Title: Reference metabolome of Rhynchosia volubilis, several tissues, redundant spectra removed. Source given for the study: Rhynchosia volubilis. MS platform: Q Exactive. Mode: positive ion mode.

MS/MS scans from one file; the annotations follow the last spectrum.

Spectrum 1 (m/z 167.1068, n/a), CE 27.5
strong (>30%): 93.0705 [C7H9+ loss of C3H6O2] 131.0858 [C10H11+ loss of 2 H2O] 149.0963 [C10H13O+ loss of H2O] 55.0552 [C4H7+] 121.1016 [C9H13+ loss of CH2O2] 79.0550 [C6H7+ loss of C4H8O2] 91.0549 [C7H7+ loss of C3H8O2] 121.0652 [C8H9O+ loss of C2H6O] 81.0707 [C6H9+ loss of C4H6O2]
medium (5-30%): 67.0551 [C5H7+] 107.0860 [C8H11+ loss of C2H4O2] 83.0499 [C5H7O+ loss of C5H8O] 167.1067 [C10H15O2+ (precursor)] 121.0170 105.0705 [C8H9+ loss of C2H6O2] 95.0497 [C6H7O+ loss of C4H8O] 69.0343 [C4H5O+ loss of C6H10O] 123.0443 [C7H7O2+ loss of C3H8] 97.0655 [C6H9O+ loss of C4H6O] 144.0325 113.0602 [C6H9O2+ loss of C4H6] 111.0810 [C7H11O+ loss of C3H4O] 53.0395 [C4H5+] 97.0290 [C5H5O2+ loss of C5H10] 103.0066 78.0471 139.0267 111.0447 [C6H7O2+ loss of C4H8]
Spectrum 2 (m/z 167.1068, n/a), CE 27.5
strong (>30%): 121.1015 [C9H13+ loss of CH2O2] 93.0705 [C7H9+ loss of C3H6O2] 69.0707 [C5H9+ loss of C5H6O2] 121.0167 167.1068 [C10H15O2+ (precursor)]
medium (5-30%): 79.0550 [C6H7+ loss of C4H8O2] 105.0704 [C8H9+ loss of C2H6O2] 144.0322 81.0706 [C6H9+ loss of C4H6O2] 55.0551 [C4H7+] 91.0549 [C7H7+ loss of C3H8O2] 95.0861 [C7H11+ loss of C3H4O2] 149.0962 [C10H13O+ loss of H2O] 84.9604 123.0444 [C7H7O2+ loss of C3H8] 139.0272 103.0064 56.9657 67.0551 [C5H7+] 78.0472 97.0652 [C6H9O+ loss of C4H6O] 107.0859 [C8H11+ loss of C2H4O2] 95.0498 [C6H7O+ loss of C4H8O] 162.0432 111.1173 [C8H15+ loss of C2O2] 139.0759 [C8H11O2+ loss of C2H4] 123.0807 [C8H11O+ loss of C2H4O] 83.0499 [C5H7O+ loss of C5H8O]
Spectrum 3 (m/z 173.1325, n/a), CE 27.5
strong (>30%): 131.0857 [C10H11+ loss of C3H6] 173.1327 [C13H17+ (precursor)]
medium (5-30%): 145.1013 [C11H13+ loss of C2H4] 117.0703 [C9H9+ loss of C4H8] 91.0549 [C7H7+ loss of C6H10] 105.0704 [C8H9+ loss of C5H8] 111.0444 55.0551 [C4H7+] 83.0499 129.0700 [C10H9+ loss of C3H8] 155.0705 101.0601
weak (<5%): 119.0858 [C9H11+ loss of C4H6] 158.1091
Spectrum 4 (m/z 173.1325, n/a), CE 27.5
strong (>30%): 173.1327 [C13H17+ (precursor)] 131.0857 [C10H11+ loss of C3H6] 158.1092 [C12H14+•]
medium (5-30%): 145.1013 [C11H13+ loss of C2H4] 143.0856 [C11H11+ loss of C2H6] 119.0859 [C9H11+ loss of C4H6] 55.0551 [C4H7+] 111.0445 83.0499 91.0549 [C7H7+ loss of C6H10] 129.0700 [C10H9+ loss of C3H8] 105.0704 [C8H9+ loss of C5H8] 101.0602 56.9657 150.0619 155.0706 117.0703 [C9H9+ loss of C4H8] 144.0934 129.0556 67.0551 [C5H7+] 81.0705 [C6H9+ loss of C7H8] 90.9038 149.9405 72.9379
weak (<5%): 70.9813 90.9483 79.0549 [C6H7+ loss of C7H10] 143.0544
Spectrum 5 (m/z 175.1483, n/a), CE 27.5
strong (>30%): 105.0704 [C8H9+ loss of C5H10] 119.0859 [C9H11+ loss of C4H8] 133.1014 [C10H13+ loss of C3H6]
medium (5-30%): 175.1484 [C13H19+ (precursor)] 98.9847 91.0549 [C7H7+ loss of C6H12] 147.1171 [C11H15+ loss of C2H4]
Spectrum 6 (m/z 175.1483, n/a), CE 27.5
strong (>30%): 175.1483 [C13H19+ (precursor)] 119.0859 [C9H11+ loss of C4H8] 133.1014 [C10H13+ loss of C3H6]
medium (5-30%): 105.0704 [C8H9+ loss of C5H10] 69.0707 [C5H9+] 147.1169 [C11H15+ loss of C2H4] 91.0548 [C7H7+ loss of C6H12] 81.0706 [C6H9+ loss of C7H10] 55.0551 [C4H7+] 107.0858 [C8H11+ loss of C5H8] 145.1013 [C11H13+ loss of C2H6] 160.1248 83.0863 [C6H11+ loss of C7H8] 95.0861 [C7H11+ loss of C6H8]
weak (<5%): 98.9849 117.0701 [C9H9+ loss of C4H10] 131.0854 [C10H11+ loss of C3H8]
Spectrum 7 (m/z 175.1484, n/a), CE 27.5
strong (>30%): 133.1015 [C10H13+ loss of C3H6] 119.0860 [C9H11+ loss of C4H8] 175.1485 [C13H19+ (precursor)] 105.0704 [C8H9+ loss of C5H10] 81.0707 [C6H9+ loss of C7H10]
medium (5-30%): 95.0862 [C7H11+ loss of C6H8] 91.0549 [C7H7+ loss of C6H12] 147.1172 [C11H15+ loss of C2H4] 69.0708 [C5H9+] 107.0861 [C8H11+ loss of C5H8] 93.0705 [C7H9+ loss of C6H10] 55.0552 [C4H7+] 131.0858 [C10H11+ loss of C3H8] 145.1014 [C11H13+ loss of C2H6] 79.0550 [C6H7+ loss of C7H12] 67.0552 [C5H7+]
Spectrum 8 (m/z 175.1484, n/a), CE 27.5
strong (>30%): 119.0859 [C9H11+ loss of C4H8] 175.1484 [C13H19+ (precursor)] 133.1014 [C10H13+ loss of C3H6] 105.0704 [C8H9+ loss of C5H10] 81.0706 [C6H9+ loss of C7H10]
medium (5-30%): 95.0862 [C7H11+ loss of C6H8] 91.0549 [C7H7+ loss of C6H12] 69.0708 [C5H9+] 147.1171 [C11H15+ loss of C2H4] 93.0705 [C7H9+ loss of C6H10] 107.0861 [C8H11+ loss of C5H8] 55.0552 [C4H7+] 131.0860 [C10H11+ loss of C3H8] 79.0550 [C6H7+ loss of C7H12] 117.0703 [C9H9+ loss of C4H10]
weak (<5%): 145.1012 [C11H13+ loss of C2H6] 98.9846 146.1090
Spectrum 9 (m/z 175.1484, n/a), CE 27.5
strong (>30%): 133.1014 [C10H13+ loss of C3H6] 119.0859 [C9H11+ loss of C4H8] 175.1484 [C13H19+ (precursor)] 105.0704 [C8H9+ loss of C5H10] 81.0707 [C6H9+ loss of C7H10]
medium (5-30%): 95.0862 [C7H11+ loss of C6H8] 91.0549 [C7H7+ loss of C6H12] 147.1169 [C11H15+ loss of C2H4] 93.0705 [C7H9+ loss of C6H10] 107.0860 [C8H11+ loss of C5H8] 69.0708 [C5H9+] 131.0858 [C10H11+ loss of C3H8] 55.0552 [C4H7+] 79.0551 [C6H7+ loss of C7H12] 117.0703 [C9H9+ loss of C4H10] 98.9847 145.1015 [C11H13+ loss of C2H6] 67.0551 [C5H7+]
Spectrum 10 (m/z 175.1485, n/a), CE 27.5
strong (>30%): 133.1014 [C10H13+ loss of C3H6] 119.0859 [C9H11+ loss of C4H8] 175.1483 [C13H19+ (precursor)] 105.0704 [C8H9+ loss of C5H10] 81.0706 [C6H9+ loss of C7H10]
medium (5-30%): 91.0549 [C7H7+ loss of C6H12] 98.9847 95.0861 [C7H11+ loss of C6H8] 160.0521 147.1170 [C11H15+ loss of C2H4] 107.0860 [C8H11+ loss of C5H8] 69.0707 [C5H9+] 115.0547 93.0705 [C7H9+ loss of C6H10] 131.0859 [C10H11+ loss of C3H8] 117.0704 [C9H9+ loss of C4H10] 79.0550 [C6H7+ loss of C7H12] 55.0551 [C4H7+] 145.1013 [C11H13+ loss of C2H6] 67.0551 [C5H7+]
weak (<5%): 129.0699
Spectrum 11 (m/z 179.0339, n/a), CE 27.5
strong (>30%): 179.0340 [C9H7O4+ (precursor)] 165.0185 [C8H5O4+ loss of CH2] 103.0183
medium (5-30%): 75.0237 119.0130 151.0390 [C8H7O3+ loss of CO] 147.0078 111.0445 149.0236 [C8H5O3+ loss of CH2O] 65.0395 [C5H5+]
weak (<5%): 93.0342 [C6H5O+ loss of C3H2O3] 147.0440 91.0185 105.0339 [C7H5O+ loss of C2H2O3] 108.0211 121.0398 91.0549 [C7H7+ loss of C2O4] 119.0495 121.0289 [C7H5O2+ loss of C2H2O2] 136.0149 154.0263 55.0188 [C3H3O+] 95.0498 [C6H7O+ loss of C3O3]
Spectrum 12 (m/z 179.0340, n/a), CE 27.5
strong (>30%): 179.0341 [C9H7O4+ (precursor)] 65.0395 [C5H5+]
medium (5-30%): 93.0341 [C6H5O+ loss of C3H2O3]
weak (<5%): 161.0236 [C9H5O3+ loss of H2O] 53.0031 [C3HO+] 105.0339 [C7H5O+ loss of C2H2O3]

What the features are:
1 (167.1068): The ion is C10H15O2+.
2 (167.1068): Ion C10H15O2+, likely [M+H]+ of C10H14O2; structure open.
Candidates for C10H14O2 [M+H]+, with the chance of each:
  Nepetalactone, CC1=COC(=O)C2C(C)CCC12 0.07
  3-propan-2-ylidene-5-prop-1-en-2-yloxolan-2-one, C=C(C)C1CC(=C(C)C)C(=O)O1 0.07
  Mintlactone, CC1=C2CCC(C)CC2OC1=O 0.04
  2,4-dimethyl-3-(2-methylprop-1-enyl)-2H-furan-5-one, CC(C)=CC1=C(C)C(=O)OC1C 0.04
  something else 0.78
3 (173.1325): The ion is C13H17+.
4 (173.1325): The ion is C13H17+.
Candidates, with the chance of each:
  1,1,6-Trimethyl-1,2-dihydronaphthalene, Cc1ccc2c(c1)C=CCC2(C)C as [M+H]+ 0.19
  4,6,7-trimethyl-1,2,3,4-tetrahydronaphthalen-1-ol, Cc1cc2c(cc1C)C(O)CCC2C as [M+H-H2O]+ 0.09
  2,2,4,7-tetramethyl-1,3-dihydroinden-1-ol, Cc1ccc(C)c2c1CC(C)(C)C2O as [M+H-H2O]+ 0.05
  something else 0.67
5 (175.1483): The ion is C13H19+.
Candidates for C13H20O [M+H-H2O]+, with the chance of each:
  2,5,5-trimethyl-1,3,6,7-tetrahydronaphthalen-2-ol, CC1(O)CC=C2C(=CCCC2(C)C)C1 0.12
  CC1=CC2=CC(O)CC(C)(C)C2CC1 (in silico) 0.03
  something else 0.85
6 (175.1483): The ion is C13H19+.
Candidates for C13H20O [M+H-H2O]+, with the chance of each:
  2,5,5-trimethyl-1,3,6,7-tetrahydronaphthalen-2-ol, CC1(O)CC=C2C(=CCCC2(C)C)C1 0.12
  CC1=CC2=CC(O)CC(C)(C)C2CC1 (in silico) 0.03
  something else 0.85
7 (175.1484): The ion is C13H19+.
Candidates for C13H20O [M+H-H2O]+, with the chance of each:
  2,5,5-trimethyl-1,3,6,7-tetrahydronaphthalen-2-ol, CC1(O)CC=C2C(=CCCC2(C)C)C1 0.12
  CC1=CC2=CC(O)CC(C)(C)C2CC1 (in silico) 0.03
  something else 0.85
8 (175.1484): The ion is C13H19+.
Candidates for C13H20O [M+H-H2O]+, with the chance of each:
  2,5,5-trimethyl-1,3,6,7-tetrahydronaphthalen-2-ol, CC1(O)CC=C2C(=CCCC2(C)C)C1 0.12
  CC1=CC2=CC(O)CC(C)(C)C2CC1 (in silico) 0.03
  something else 0.85
9 (175.1484): The ion is C13H19+.
Candidates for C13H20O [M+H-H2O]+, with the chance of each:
  2,5,5-trimethyl-1,3,6,7-tetrahydronaphthalen-2-ol, CC1(O)CC=C2C(=CCCC2(C)C)C1 0.12
  CC1=CC2=CC(O)CC(C)(C)C2CC1 (in silico) 0.03
  something else 0.85
10 (175.1485): The ion is C13H19+.
Candidates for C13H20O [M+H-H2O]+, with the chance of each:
  2,5,5-trimethyl-1,3,6,7-tetrahydronaphthalen-2-ol, CC1(O)CC=C2C(=CCCC2(C)C)C1 0.12
  CC1=CC2=CC(O)CC(C)(C)C2CC1 (in silico) 0.03
  something else 0.85
11 (179.0339): The ion is C9H7O4+.
12 (179.0340): Ion C9H7O4+, likely [M+H]+ of C9H6O4; structure open.
Candidates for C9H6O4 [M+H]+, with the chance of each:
  1,3-benzodioxole-5,6-dicarbaldehyde, O=Cc1cc2c(cc1C=O)OCO2 0.09
  1,3-benzodioxole-4,5-dicarbaldehyde, O=Cc1ccc2c(c1C=O)OCO2 0.09
  1,3-benzodioxole-4,6-dicarbaldehyde, O=Cc1cc(C=O)c2c(c1)OCO2 0.06
  2-methylidene-[1,3]dioxolo[4,5-f][1,3]benzodioxole, C=C1Oc2cc3c(cc2O1)OCO3 0.05
  something else 0.71
